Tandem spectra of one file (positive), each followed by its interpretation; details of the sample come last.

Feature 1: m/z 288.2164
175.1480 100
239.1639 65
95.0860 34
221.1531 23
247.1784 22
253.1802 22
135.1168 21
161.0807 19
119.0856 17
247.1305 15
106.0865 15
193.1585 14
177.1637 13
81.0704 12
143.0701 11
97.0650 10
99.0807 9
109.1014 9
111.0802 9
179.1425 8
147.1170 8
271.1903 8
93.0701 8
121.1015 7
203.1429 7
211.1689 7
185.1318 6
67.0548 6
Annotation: Ion formula C15H30NO4+; adduct and structure open. (p = 1.00). Observed at 486 s.
Annotated peaks: 271.1903: C15H27O4+ loss of NH3; 253.1802: C15H25O3+ loss of H2O + NH3; 239.1639: C14H23O3+ loss of CH7NO; 221.1531: C14H21O2+ loss of CH9NO2; 211.1689: C13H23O2+ loss of C2H7NO2; 203.1429: C14H19O+ loss of CH11NO3; 193.1585: C13H21O+ loss of C2H9NO3; 179.1425: C12H19O+ loss of C3H11NO3; 177.1637: C13H21+ loss of C2H9NO4; 175.1480: C13H19+ loss of C2H11NO4; 161.0807: C7H13O4+ loss of C8H17N; 147.1170: C11H15+ loss of C4H15NO4; 143.0701: C7H11O3+ loss of C8H19NO; 135.1168: C10H15+ loss of C5H15NO4; 121.1015: C9H13+ loss of C6H17NO4; 119.0856: C9H11+ loss of C6H19NO4; 111.0802: C7H11O+ loss of C8H19NO3; 109.1014: C8H13+ loss of C7H17NO4; 99.0807: C6H11O+ loss of C9H19NO3; 97.0650: C6H9O+ loss of C9H21NO3; 95.0860: C7H11+ loss of C8H19NO4; 93.0701: C7H9+ loss of C8H21NO4; 81.0704: C6H9+; 67.0548: C5H7+

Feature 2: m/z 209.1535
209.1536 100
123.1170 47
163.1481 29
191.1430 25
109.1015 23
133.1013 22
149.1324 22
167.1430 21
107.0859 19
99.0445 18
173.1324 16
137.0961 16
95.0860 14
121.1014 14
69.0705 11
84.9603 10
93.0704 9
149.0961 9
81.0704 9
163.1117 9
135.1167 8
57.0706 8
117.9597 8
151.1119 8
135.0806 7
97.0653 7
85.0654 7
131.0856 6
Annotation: Ion formula C13H21O2+; adduct and structure open. (p = 1.00). Observed at 488 s.
Annotated peaks: 209.1536: C13H21O2+ (precursor); 191.1430: C13H19O+ loss of H2O; 173.1324: C13H17+ loss of 2 H2O; 167.1430: C11H19O+ loss of C2H2O; 163.1481: C12H19+ loss of CH2O2; 163.1117: C11H15O+ loss of C2H6O; 151.1119: C10H15O+ loss of C3H6O; 149.1324: C11H17+ loss of C2H4O2; 149.0961: C10H13O+ loss of C3H8O; 137.0961: C9H13O+ loss of C4H8O; 135.1167: C10H15+ loss of C3H6O2; 135.0806: C9H11O+ loss of C4H10O; 133.1013: C10H13+ loss of C3H8O2; 131.0856: C10H11+ loss of C3H10O2; 123.1170: C9H15+ loss of C4H6O2; 121.1014: C9H13+ loss of C4H8O2; 109.1015: C8H13+ loss of C5H8O2; 107.0859: C8H11+ loss of C5H10O2; 99.0445: C5H7O2+ loss of C8H14; 97.0653: C6H9O+ loss of C7H12O; 95.0860: C7H11+ loss of C6H10O2; 93.0704: C7H9+ loss of C6H12O2; 85.0654: C5H9O+ loss of C8H12O; 81.0704: C6H9+ loss of C7H12O2; 69.0705: C5H9+ loss of C8H12O2; 57.0706: C4H9+ loss of C9H12O2

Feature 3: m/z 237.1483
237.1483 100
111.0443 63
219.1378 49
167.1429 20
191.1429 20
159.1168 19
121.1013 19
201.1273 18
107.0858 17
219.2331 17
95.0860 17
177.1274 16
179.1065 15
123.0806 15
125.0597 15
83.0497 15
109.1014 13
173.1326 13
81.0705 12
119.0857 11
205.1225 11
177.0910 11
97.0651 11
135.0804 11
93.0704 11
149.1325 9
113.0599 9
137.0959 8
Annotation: Ion formula C14H21O3+; adduct and structure open. (p = 1.00). Observed at 488 s.
Annotated peaks: 237.1483: C14H21O3+ (precursor); 219.1378: C14H19O2+ loss of H2O; 205.1225: C13H17O2+ loss of CH4O; 201.1273: C14H17O+ loss of 2 H2O; 191.1429: C13H19O+ loss of CH2O2; 179.1065: C11H15O2+ loss of C3H6O; 177.1274: C12H17O+ loss of C2H4O2; 177.0910: C11H13O2+ loss of C3H8O; 173.1326: C13H17+ loss of CH2O2 + H2O; 167.1429: C11H19O+ loss of C3H2O2; 159.1168: C12H15+ loss of C2H6O3; 149.1325: C11H17+ loss of C3H4O3; 137.0959: C9H13O+ loss of C5H8O2; 135.0804: C9H11O+ loss of C5H10O2; 125.0597: C7H9O2+ loss of C7H12O; 123.0806: C8H11O+ loss of C6H10O2; 121.1013: C9H13+ loss of C5H8O3; 119.0857: C9H11+ loss of C5H10O3; 113.0599: C6H9O2+ loss of C8H12O; 111.0443: C6H7O2+ loss of C8H14O; 109.1014: C8H13+ loss of C6H8O3; 107.0858: C8H11+ loss of C6H10O3; 97.0651: C6H9O+ loss of C8H12O2; 95.0860: C7H11+ loss of C7H10O3; 93.0704: C7H9+ loss of C7H12O3; 83.0497: C5H7O+ loss of C9H14O2; 81.0705: C6H9+ loss of C8H12O3

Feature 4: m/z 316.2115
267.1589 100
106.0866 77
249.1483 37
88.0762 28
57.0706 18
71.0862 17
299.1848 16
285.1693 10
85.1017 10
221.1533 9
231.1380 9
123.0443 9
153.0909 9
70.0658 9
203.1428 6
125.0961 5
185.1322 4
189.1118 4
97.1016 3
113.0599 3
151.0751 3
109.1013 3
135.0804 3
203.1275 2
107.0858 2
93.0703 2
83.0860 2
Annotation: Ion formula C16H30NO5+; adduct and structure open. (p = 0.98). Observed at 489 s.
Annotated peaks: 299.1848: C16H27O5+ loss of NH3; 285.1693: C15H25O5+ loss of CH5N; 267.1589: C15H23O4+ loss of CH7NO; 249.1483: C15H21O3+ loss of CH9NO2; 231.1380: C15H19O2+ loss of CH11NO3; 221.1533: C14H21O2+ loss of C2H9NO3; 203.1428: C14H19O+ loss of C2H11NO4; 189.1118: C9H17O4+ loss of C7H13NO; 185.1322: C14H17+ loss of C2H13NO5; 153.0909: C9H13O2+ loss of C7H17NO3; 125.0961: C8H13O+ loss of C8H17NO4; 123.0443: C7H7O2+ loss of C9H23NO3; 85.1017: C6H13+; 71.0862: C5H11+; 57.0706: C4H9+

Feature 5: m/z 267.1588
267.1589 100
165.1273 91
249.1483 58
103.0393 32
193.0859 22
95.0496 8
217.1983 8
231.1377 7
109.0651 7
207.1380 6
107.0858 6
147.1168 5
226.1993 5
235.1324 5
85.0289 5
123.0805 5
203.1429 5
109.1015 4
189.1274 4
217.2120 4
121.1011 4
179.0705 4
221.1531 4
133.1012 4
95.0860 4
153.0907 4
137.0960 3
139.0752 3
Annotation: Ion formula C15H23O4+; adduct and structure open. (p = 1.00). Observed at 490 s.
Annotated peaks: 267.1589: C15H23O4+ (precursor); 249.1483: C15H21O3+ loss of H2O; 235.1324: C14H19O3+ loss of CH4O; 231.1377: C15H19O2+ loss of 2 H2O; 221.1531: C14H21O2+ loss of CH2O2; 207.1380: C13H19O2+ loss of C2H4O2; 203.1429: C14H19O+ loss of CH2O2 + H2O; 193.0859: C11H13O3+ loss of C4H10O; 189.1274: C13H17O+ loss of C2H6O3; 179.0705: C10H11O3+ loss of C5H12O; 165.1273: C11H17O+ loss of C4H6O3; 147.1168: C11H15+ loss of C4H8O4; 133.1012: C10H13+ loss of C5H10O4; 123.0805: C8H11O+ loss of C7H12O3; 121.1011: C9H13+ loss of C6H10O4; 109.1015: C8H13+ loss of C7H10O4; 109.0651: C7H9O+ loss of C8H14O3; 107.0858: C8H11+ loss of C7H12O4; 103.0393: C4H7O3+ loss of C11H16O; 95.0860: C7H11+ loss of C8H12O4; 95.0496: C6H7O+ loss of C9H16O3; 85.0289: C4H5O2+ loss of C11H18O2

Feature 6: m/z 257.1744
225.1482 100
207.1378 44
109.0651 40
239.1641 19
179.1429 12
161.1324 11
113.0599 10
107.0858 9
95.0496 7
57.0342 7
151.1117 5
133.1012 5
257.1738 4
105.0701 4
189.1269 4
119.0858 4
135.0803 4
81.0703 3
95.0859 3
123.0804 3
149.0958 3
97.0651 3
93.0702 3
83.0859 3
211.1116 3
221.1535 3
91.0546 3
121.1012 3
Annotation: Ion formula C14H25O4+; adduct and structure open. (p = 1.00). Observed at 491 s.
Annotated peaks: 257.1738: C14H25O4+ (precursor); 239.1641: C14H23O3+ loss of H2O; 225.1482: C13H21O3+ loss of CH4O; 207.1378: C13H19O2+ loss of CH6O2; 179.1429: C12H19O+ loss of C2H6O3; 161.1324: C12H17+ loss of C2H8O4; 151.1117: C10H15O+ loss of C4H10O3; 133.1012: C10H13+ loss of C4H12O4; 113.0599: C6H9O2+ loss of C8H16O2; 109.0651: C7H9O+ loss of C7H16O3; 107.0858: C8H11+ loss of C6H14O4; 105.0701: C8H9+ loss of C6H16O4; 95.0496: C6H7O+ loss of C8H18O3; 57.0342: C3H5O+

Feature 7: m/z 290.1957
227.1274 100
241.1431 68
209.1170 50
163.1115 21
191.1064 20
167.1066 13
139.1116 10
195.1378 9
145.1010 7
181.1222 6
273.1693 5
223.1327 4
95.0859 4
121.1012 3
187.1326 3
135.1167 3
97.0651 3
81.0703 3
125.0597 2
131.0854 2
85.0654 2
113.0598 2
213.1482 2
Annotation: Ion formula C14H28NO5+; adduct and structure open. (p = 1.00). Observed at 493 s.
Annotated peaks: 273.1693: C14H25O5+ loss of NH3; 241.1431: C13H21O4+ loss of CH7NO; 227.1274: C12H19O4+ loss of C2H9NO; 223.1327: C13H19O3+ loss of CH9NO2; 209.1170: C12H17O3+ loss of C2H11NO2; 195.1378: C12H19O2+ loss of C2H9NO3; 191.1064: C12H15O2+ loss of C2H13NO3; 181.1222: C11H17O2+ loss of C3H11NO3; 163.1115: C11H15O+ loss of C3H13NO4; 145.1010: C11H13+ loss of C3H15NO5; 139.1116: C9H15O+ loss of C5H13NO4; 95.0859: C7H11+ loss of C7H17NO5

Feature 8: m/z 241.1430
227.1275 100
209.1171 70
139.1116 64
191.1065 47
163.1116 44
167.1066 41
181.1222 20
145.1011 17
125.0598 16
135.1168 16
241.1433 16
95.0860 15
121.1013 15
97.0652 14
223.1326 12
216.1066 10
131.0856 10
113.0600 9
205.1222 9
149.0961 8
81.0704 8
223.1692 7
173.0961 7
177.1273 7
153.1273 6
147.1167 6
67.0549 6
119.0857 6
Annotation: Ion formula C13H21O4+; adduct and structure open. (p = 1.00) May be an in-source fragment of scan 7. Observed at 493 s.
Annotated peaks: 241.1433: C13H21O4+ (precursor); 227.1275: C12H19O4+ loss of CH2; 223.1326: C13H19O3+ loss of H2O; 209.1171: C12H17O3+ loss of CH4O; 205.1222: C13H17O2+ loss of 2 H2O; 191.1065: C12H15O2+ loss of CH6O2; 181.1222: C11H17O2+ loss of C2H4O2; 177.1273: C12H17O+ loss of CH2O2 + H2O; 173.0961: C12H13O+ loss of CH8O3; 167.1066: C10H15O2+ loss of C3H6O2; 163.1116: C11H15O+ loss of C2H6O3; 153.1273: C10H17O+ loss of C3H4O3; 149.0961: C10H13O+ loss of C3H8O3; 147.1167: C11H15+ loss of C2H6O4; 145.1011: C11H13+ loss of C2H8O4; 139.1116: C9H15O+ loss of C4H6O3; 135.1168: C10H15+ loss of C3H6O4; 131.0856: C10H11+ loss of C3H10O4; 125.0598: C7H9O2+ loss of C6H12O2; 121.1013: C9H13+ loss of C4H8O4; 119.0857: C9H11+ loss of C4H10O4; 113.0600: C6H9O2+ loss of C7H12O2; 97.0652: C6H9O+ loss of C7H12O3; 95.0860: C7H11+ loss of C6H10O4; 81.0704: C6H9+ loss of C7H12O4; 67.0549: C5H7+ loss of C8H14O4

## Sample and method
Source given for the study: environmental samples
Extract: PPL solid-phase extraction
Method: laboratory 8
Material: algae extract 45% in marine DOM
Study: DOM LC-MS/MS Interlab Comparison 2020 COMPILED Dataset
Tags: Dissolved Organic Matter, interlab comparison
